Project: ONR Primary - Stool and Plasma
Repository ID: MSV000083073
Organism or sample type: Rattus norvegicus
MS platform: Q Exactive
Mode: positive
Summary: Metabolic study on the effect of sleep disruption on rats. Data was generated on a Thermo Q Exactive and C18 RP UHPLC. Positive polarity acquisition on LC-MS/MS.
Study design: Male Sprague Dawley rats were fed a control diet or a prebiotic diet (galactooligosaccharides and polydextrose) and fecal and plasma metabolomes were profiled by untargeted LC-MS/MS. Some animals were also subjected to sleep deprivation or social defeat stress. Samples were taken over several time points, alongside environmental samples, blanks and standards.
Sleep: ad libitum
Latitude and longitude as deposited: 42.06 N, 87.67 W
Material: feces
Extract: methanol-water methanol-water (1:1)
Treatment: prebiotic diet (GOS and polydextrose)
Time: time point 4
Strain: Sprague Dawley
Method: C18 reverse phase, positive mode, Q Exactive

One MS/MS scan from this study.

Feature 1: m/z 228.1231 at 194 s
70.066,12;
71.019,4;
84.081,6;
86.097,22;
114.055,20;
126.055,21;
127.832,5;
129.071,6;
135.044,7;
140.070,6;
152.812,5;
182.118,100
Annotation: C11H18NO4+; most likely C11H17NO4 as [M+H]+. No structure assigned. Likely class: Carboxylic acids and derivatives.
Assigned peaks: 70.066 C4H8N+ | 84.081 C5H10N+ | 86.097 C5H12N+ | 114.055 C5H8NO2+ | 126.055 C6H8NO2+ | 129.071 C10H9+ loss of CH9NO4 | 135.044 C8H7O2+ loss of C3H11NO2 | 140.070 C7H10NO2+ loss of C4H8O2 | 182.118 C10H16NO2+ loss of CH2O2
